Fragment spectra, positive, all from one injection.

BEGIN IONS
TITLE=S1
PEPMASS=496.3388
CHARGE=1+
86.0980 11
89.0623 12
93.0700 12 C7H9+
95.0865 11 C7H11+
104.1075 16 C5H14NO+
109.0677 8
121.0997 7
142.0955 8
151.1075 8
161.1339 9
184.0745 100 C5H15NO4P+
187.1115 7 C13H15O+
205.1230 8 C13H17O2+
247.1973 8
258.1152 10
306.0360 8
307.2286 8
314.1470 7
337.2678 10
413.3237 8
494.3102 9
496.3396 15 precursor
END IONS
Lipid: LPC 16:0 (C24H50NO7P, [M+H]+). Eluted at 386 s.

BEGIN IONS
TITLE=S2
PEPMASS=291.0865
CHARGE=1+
95.0492 9
107.0514 8
111.0439 17 C6H7O2+ (piece *c1ccc(O)c(O)c1)
119.0496 19 C8H7O+
122.0359 6
123.0443 89 C7H7O2+
124.0485 16
131.0503 8
133.0636 8
135.0470 8
137.0213 7
139.0394 100 C7H7O3+
140.0435 14
143.0500 13 C10H7O+
145.0703 6
147.0450 38 C9H7O2+
148.0478 8
161.0603 25 C10H9O2+
177.0527 11
189.0590 11
190.0578 9
207.0648 14 C11H11O4+ (C4H4O2 lost)
END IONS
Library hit: epicatechin; C15H14O6; [M+H]+; Oc1cc(O)c2c(c1)OC(c1ccc(O)c(O)c1)C(O)C2. Eluted at 120 s.

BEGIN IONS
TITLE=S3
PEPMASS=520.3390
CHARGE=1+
82.0748 3
83.0827 3
86.0969 3
98.9821 5
104.1073 26 C5H14NO+
107.0864 4
125.0003 7 C2H6O4P+
137.1378 3
163.0183 4
184.0744 100 C5H15NO4P+
185.0798 9
206.9584 3
207.1074 3
209.1170 3
227.1217 5
258.1068 5
261.1946 3
297.1858 4
337.2750 5 C21H37O3+
502.3232 4
517.3245 3
520.3367 14 precursor
END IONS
Fragments are those of a lysophosphatidylcholine. Mass fits LPC 18:2, C26H50NO7P, as [M+H]+. Double-bond position and branching are not determined. Eluted at 359 s.

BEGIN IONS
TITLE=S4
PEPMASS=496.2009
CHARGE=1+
120.0828 10
125.0602 15 C7H9O2+
137.0612 13
147.0374 8
153.0565 41 C11H7N+•
167.0751 10
170.0602 20 C11H8NO+
185.0818 100 C9H13O4+
186.0856 18
187.0947 9
195.0735 10
197.0811 11 C10H13O4+
209.0804 18 C11H13O4+
219.1018 9 C13H15O3+
241.1412 10
251.0951 9
251.1272 20 C14H19O4+
252.1263 9
259.0653 10 C7H15O10+
267.0852 9 C13H15O6+
273.0549 9
301.0814 9
END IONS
Ion formula C20H34NO13+; adduct and structure open. Estimated probability 0.99. Eluted at 128 s.

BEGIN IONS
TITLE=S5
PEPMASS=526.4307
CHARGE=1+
85.1002 12 C6H13+
89.0607 40
113.1335 10 C8H17+
117.0916 10 C6H13O2+
133.0861 100
134.0894 12
135.0965 10
135.1203 8
177.1121 59
178.1132 10
183.2151 8
195.1231 24 C8H19O5+
227.2334 14
239.1476 15 C10H23O6+
271.2631 20 C17H35O2+
283.1743 15 C12H27O7+
315.2835 15
327.1991 33
328.2053 17
410.2122 10
509.4013 35
523.3574 9
END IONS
Likely formula C27H56O8 ([M+NH4]+, ion C27H60NO8+). Class: Organooxygen compounds. Estimated probability 0.95. Eluted at 400 s.
Structure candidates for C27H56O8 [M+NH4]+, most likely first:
- CCCCCCCCCCCCCOCCOCCOCCOCCOCCOCCOCCO, p=0.23
- CC(C)CCCCCCCCCCOCCOCCOCCOCCOCCOCCOCCO, p=0.15
- something else, p=0.62

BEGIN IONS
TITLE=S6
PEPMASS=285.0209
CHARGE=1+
80.0500 5 C5H6N+
92.0504 52 C6H6N+
93.0424 4
93.0577 5
95.0491 4
96.0449 7
107.0496 5
107.0878 5
108.0454 100 C6H6NO+
109.0498 8
110.0609 10 C6H8NO+
130.0163 13 C4H5ClN3+
133.0641 6
139.0761 4
147.0809 5
153.0511 5
156.0121 42 C6H6NO2S+
157.0175 4
157.0483 4
167.0701 9
225.1216 4
285.0180 5 precursor
END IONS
C10H9ClN4O2S, [M+H]+: Sulfachloropyridazine or an isomer (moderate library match). Nc1ccc(S(=O)(=O)Nc2ccc(Cl)nn2)cc1. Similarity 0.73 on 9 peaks. Eluted at 158 s.

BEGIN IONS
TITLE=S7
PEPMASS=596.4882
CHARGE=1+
109.1036 12
111.0811 15 C7H11O+
125.0977 14
133.1031 12
139.1143 10
141.0923 10
149.0986 16
151.1128 25 C10H15O+
153.0914 44 C9H13O2+
165.0911 18 C10H13O2+
167.1073 60 C10H15O2+
169.0865 16 C9H13O3+
177.0914 15 C11H13O2+
183.1019 35 C10H15O3+
195.1022 100 C11H15O3+
213.1136 16 C11H17O4+
259.1708 16 C17H23O2+
277.1781 41
295.1908 15 C17H27O4+
310.3092 14 C20H40NO+
315.1575 19
317.1729 12 C19H25O4+
END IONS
Likely formula C35H62O6 ([M+NH4]+, ion C35H66NO6+). Estimated probability 0.92. Eluted at 539 s.

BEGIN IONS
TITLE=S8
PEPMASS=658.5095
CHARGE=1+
87.0460 10
89.0606 39 C4H9O2+
111.1191 9
117.0882 9
125.1343 9
133.0869 100 C6H13O3+
141.1617 14
149.0979 14
151.1098 14
157.1021 9 C12H13+
177.1126 51 C8H17O4+
183.2105 18 C13H27+
221.1392 11 C10H21O5+
239.1458 9
271.2601 25
283.1729 12
315.2941 17 C22H37N+•
327.1994 10 C14H31O8+
353.2150 14 C16H33O8+
459.2777 14 C20H43O11+
641.4795 20 C33H69O11+ (NH3 lost)
658.5096 13 precursor
END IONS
Likely formula C33H68O11 ([M+NH4]+, ion C33H72NO11+). Estimated probability 0.99. Eluted at 400 s.
Structure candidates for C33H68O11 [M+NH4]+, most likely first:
- C13-Alcohol-10-ethoxylate, CCCCCCCCCCCCCOCCOCCOCCOCCOCCOCCOCCOCCOCCOCCO, p=0.30
- CC(C)CCCCCCCCCCOCCOCCOCCOCCOCCOCCOCCOCCOCCOCCO, p=0.09
- CCCCCCC(C)CCCCCOCCOCCOCCOCCOCCOCCOCCOCCOCCOCCO (in silico), p=0.03
- something else, p=0.58

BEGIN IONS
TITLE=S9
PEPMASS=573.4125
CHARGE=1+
281.2466 3
317.1732 100 C17H26NaO4+
318.1762 20
319.1862 3
573.4115 22 precursor
END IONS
Likely formula C33H58O6 ([M+Na]+, ion C33H58NaO6+). Estimated probability 0.91. Eluted at 515 s.

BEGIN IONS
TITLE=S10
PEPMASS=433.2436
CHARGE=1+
83.0870 5
97.1017 18 C7H13+
107.0869 18
109.1017 6 C8H13+
125.0967 47 C8H13O+
126.1021 10
135.0826 8
139.1129 8
153.0903 11 C9H13O2+
171.1021 22 C9H15O3+
189.1124 46 C9H17O4+
190.1182 6
213.1136 5 C11H17O4+
227.1277 100 C12H19O4+
228.1331 11
229.1345 5
245.1386 34 C12H21O5+
259.1517 6
317.1708 5
397.2174 11
415.2316 12 C21H35O8+ (H2O lost)
417.2620 7
END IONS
Ion formula probably C21H37O9+. Eluted at 262 s.

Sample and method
Sample origin: Homo sapiens
Mass spectrometer: maXis
Clinical group: transplant recipients, chronic illness
Method: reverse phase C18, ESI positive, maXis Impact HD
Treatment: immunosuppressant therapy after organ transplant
Side: Right
Time: lab visit
Material: face skin swab
Extract: methanol 100%
Dataset: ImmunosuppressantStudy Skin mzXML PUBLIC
